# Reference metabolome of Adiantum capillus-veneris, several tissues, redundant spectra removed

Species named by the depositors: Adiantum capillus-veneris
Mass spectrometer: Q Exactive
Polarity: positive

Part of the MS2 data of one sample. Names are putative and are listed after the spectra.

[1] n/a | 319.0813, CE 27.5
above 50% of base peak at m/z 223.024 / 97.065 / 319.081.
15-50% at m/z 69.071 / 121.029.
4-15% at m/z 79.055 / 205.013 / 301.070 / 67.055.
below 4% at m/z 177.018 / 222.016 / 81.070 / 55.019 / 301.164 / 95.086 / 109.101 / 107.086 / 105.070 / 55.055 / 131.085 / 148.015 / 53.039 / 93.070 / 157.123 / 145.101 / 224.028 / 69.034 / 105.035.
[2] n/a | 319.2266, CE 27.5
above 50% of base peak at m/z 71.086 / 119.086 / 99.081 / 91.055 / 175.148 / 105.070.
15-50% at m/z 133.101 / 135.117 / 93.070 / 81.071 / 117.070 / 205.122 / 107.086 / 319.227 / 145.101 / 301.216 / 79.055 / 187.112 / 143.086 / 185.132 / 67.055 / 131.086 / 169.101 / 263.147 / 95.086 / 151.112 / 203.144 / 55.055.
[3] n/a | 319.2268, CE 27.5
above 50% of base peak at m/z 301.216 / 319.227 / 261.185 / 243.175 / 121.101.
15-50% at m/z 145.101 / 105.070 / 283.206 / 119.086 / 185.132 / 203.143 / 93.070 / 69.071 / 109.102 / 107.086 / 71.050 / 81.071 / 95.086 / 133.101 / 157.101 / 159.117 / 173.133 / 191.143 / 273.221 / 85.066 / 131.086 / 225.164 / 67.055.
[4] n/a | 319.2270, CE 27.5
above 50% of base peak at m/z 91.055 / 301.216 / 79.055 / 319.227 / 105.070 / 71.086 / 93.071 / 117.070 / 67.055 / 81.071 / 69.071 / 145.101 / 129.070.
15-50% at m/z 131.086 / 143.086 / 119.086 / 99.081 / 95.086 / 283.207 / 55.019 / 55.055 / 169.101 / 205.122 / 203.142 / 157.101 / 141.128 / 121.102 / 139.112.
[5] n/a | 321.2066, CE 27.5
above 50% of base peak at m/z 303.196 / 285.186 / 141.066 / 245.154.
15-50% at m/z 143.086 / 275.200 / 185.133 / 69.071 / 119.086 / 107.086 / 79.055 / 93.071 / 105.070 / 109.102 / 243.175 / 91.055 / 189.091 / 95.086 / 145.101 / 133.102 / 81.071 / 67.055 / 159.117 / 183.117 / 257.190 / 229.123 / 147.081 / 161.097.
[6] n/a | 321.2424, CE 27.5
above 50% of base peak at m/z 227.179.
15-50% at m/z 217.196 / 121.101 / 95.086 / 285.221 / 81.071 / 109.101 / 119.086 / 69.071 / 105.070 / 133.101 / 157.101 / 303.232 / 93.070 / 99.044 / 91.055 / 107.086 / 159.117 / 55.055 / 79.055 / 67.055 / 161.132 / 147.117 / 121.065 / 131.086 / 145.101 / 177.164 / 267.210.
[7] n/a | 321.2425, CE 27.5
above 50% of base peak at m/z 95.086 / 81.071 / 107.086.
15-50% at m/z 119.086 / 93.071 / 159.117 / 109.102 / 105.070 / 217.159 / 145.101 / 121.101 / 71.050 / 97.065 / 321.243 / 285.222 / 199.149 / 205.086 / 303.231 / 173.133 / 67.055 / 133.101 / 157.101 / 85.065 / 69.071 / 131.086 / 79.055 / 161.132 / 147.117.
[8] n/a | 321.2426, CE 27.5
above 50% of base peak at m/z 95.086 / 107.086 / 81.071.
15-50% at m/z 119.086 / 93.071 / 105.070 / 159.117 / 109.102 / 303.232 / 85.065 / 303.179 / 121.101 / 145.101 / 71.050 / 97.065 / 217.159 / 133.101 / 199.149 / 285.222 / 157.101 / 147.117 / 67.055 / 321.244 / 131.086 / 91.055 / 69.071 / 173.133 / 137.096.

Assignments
1 (319.0813): Ion C16H15O7+, likely [M+H]+ of C16H14O7; structure open.
Assigned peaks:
- 67.055 C5H7+
- 69.071 C5H9+
- 79.055 C6H7+
- 97.065 C6H9O+
- 121.029 C7H5O2+
- 223.024 C10H7O6+ (C6H8O lost)
- 319.081 precursor
2 (319.2266): Composition C20H31O3+; not identified further.
Assigned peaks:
- 55.055 C4H7+
- 67.055 C5H7+
- 71.086 C5H11+
- 79.055 C6H7+
- 81.071 C6H9+
- 91.055 C7H7+
- 93.070 C7H9+
- 95.086 C7H11+
- 99.081 C6H11O+
- 105.070 C8H9+
- 107.086 C8H11+
- 117.070 C9H9+
- 119.086 C9H11+
- 131.086 C10H11+
- 133.101 C10H13+
- 135.117 C10H15+
- 143.086 C11H11+
- 145.101 C11H13+
- 151.112 C10H15O+
- 169.101 C13H13+
- 175.148 C13H19+
- 185.132 C14H17+
- 187.112 C13H15O+
- 203.144 C14H19O+
- 205.122 C13H17O2+
- 301.216 C20H29O2+ (H2O lost)
- 319.227 precursor
3 (319.2268): Composition C20H31O3+; not identified further.
Assigned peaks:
- 67.055 C5H7+
- 69.071 C5H9+
- 71.050 C4H7O+
- 81.071 C6H9+
- 85.066 C5H9O+
- 93.070 C7H9+
- 95.086 C7H11+
- 105.070 C8H9+
- 107.086 C8H11+
- 109.102 C8H13+
- 119.086 C9H11+
- 121.101 C9H13+
- 131.086 C10H11+
- 133.101 C10H13+
- 145.101 C11H13+
- 157.101 C12H13+
- 159.117 C12H15+
- 173.133 C13H17+
- 185.132 C14H17+
- 191.143 C13H19O+
- 203.143 C14H19O+
- 225.164 C17H21+ (C3H10O3 lost)
- 243.175 C17H23O+ (C3H8O2 lost)
- 261.185 C17H25O2+ (C3H6O lost)
- 283.206 C20H27O+ (2 H2O lost)
- 301.216 C20H29O2+ (H2O lost)
- 319.227 precursor
4 (319.2270): Composition C20H31O3+; not identified further.
Assigned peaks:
- 55.019 C3H3O+
- 55.055 C4H7+
- 67.055 C5H7+
- 69.071 C5H9+
- 71.086 C5H11+
- 79.055 C6H7+
- 81.071 C6H9+
- 91.055 C7H7+
- 93.071 C7H9+
- 95.086 C7H11+
- 99.081 C6H11O+
- 105.070 C8H9+
- 117.070 C9H9+
- 119.086 C9H11+
- 121.102 C9H13+
- 129.070 C10H9+
- 131.086 C10H11+
- 139.112 C9H15O+
- 141.128 C9H17O+
- 143.086 C11H11+
- 145.101 C11H13+
- 157.101 C12H13+
- 169.101 C13H13+
- 205.122 C13H17O2+
- 283.207 C20H27O+ (2 H2O lost)
- 301.216 C20H29O2+ (H2O lost)
- 319.227 precursor
5 (321.2066): Composition C19H29O4+; not identified further.
Assigned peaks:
- 67.055 C5H7+
- 69.071 C5H9+
- 79.055 C6H7+
- 81.071 C6H9+
- 91.055 C7H7+
- 93.071 C7H9+
- 95.086 C7H11+
- 105.070 C8H9+
- 107.086 C8H11+
- 109.102 C8H13+
- 119.086 C9H11+
- 133.102 C10H13+
- 143.086 C11H11+
- 145.101 C11H13+
- 147.081 C10H11O+
- 159.117 C12H15+
- 161.097 C11H13O+
- 185.133 C14H17+
- 189.091 C12H13O2+
- 243.175 C17H23O+ (C2H6O3 lost)
- 245.154 C16H21O2+ (C3H8O2 lost)
- 257.190 C18H25O+ (CH2O2 + H2O lost)
- 275.200 C18H27O2+ (CH2O2 lost)
- 285.186 C19H25O2+ (2 H2O lost)
- 303.196 C19H27O3+ (H2O lost)
6 (321.2424): Composition C20H33O3+; not identified further.
Assigned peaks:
- 55.055 C4H7+
- 67.055 C5H7+
- 69.071 C5H9+
- 79.055 C6H7+
- 81.071 C6H9+
- 91.055 C7H7+
- 93.070 C7H9+
- 95.086 C7H11+
- 99.044 C5H7O2+
- 105.070 C8H9+
- 107.086 C8H11+
- 109.101 C8H13+
- 119.086 C9H11+
- 121.065 C8H9O+
- 121.101 C9H13+
- 131.086 C10H11+
- 133.101 C10H13+
- 145.101 C11H13+
- 147.117 C11H15+
- 157.101 C12H13+
- 159.117 C12H15+
- 161.132 C12H17+
- 177.164 C13H21+
- 217.196 C16H25+
- 227.179 C17H23+ (C3H10O3 lost)
- 285.221 C20H29O+ (2 H2O lost)
- 303.232 C20H31O2+ (H2O lost)
7 (321.2425): Composition C20H33O3+; not identified further.
Assigned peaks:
- 67.055 C5H7+
- 69.071 C5H9+
- 71.050 C4H7O+
- 79.055 C6H7+
- 81.071 C6H9+
- 85.065 C5H9O+
- 93.071 C7H9+
- 95.086 C7H11+
- 97.065 C6H9O+
- 105.070 C8H9+
- 107.086 C8H11+
- 109.102 C8H13+
- 119.086 C9H11+
- 121.101 C9H13+
- 131.086 C10H11+
- 133.101 C10H13+
- 145.101 C11H13+
- 147.117 C11H15+
- 157.101 C12H13+
- 159.117 C12H15+
- 161.132 C12H17+
- 173.133 C13H17+
- 217.159 C15H21O+
- 285.222 C20H29O+ (2 H2O lost)
- 321.243 precursor
8 (321.2426): Composition C20H33O3+; not identified further.
Assigned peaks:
- 67.055 C5H7+
- 69.071 C5H9+
- 71.050 C4H7O+
- 81.071 C6H9+
- 85.065 C5H9O+
- 91.055 C7H7+
- 93.071 C7H9+
- 95.086 C7H11+
- 97.065 C6H9O+
- 105.070 C8H9+
- 107.086 C8H11+
- 109.102 C8H13+
- 119.086 C9H11+
- 121.101 C9H13+
- 131.086 C10H11+
- 133.101 C10H13+
- 137.096 C9H13O+
- 145.101 C11H13+
- 147.117 C11H15+
- 157.101 C12H13+
- 159.117 C12H15+
- 173.133 C13H17+
- 217.159 C15H21O+
- 285.222 C20H29O+ (2 H2O lost)
- 303.232 C20H31O2+ (H2O lost)
- 321.244 precursor
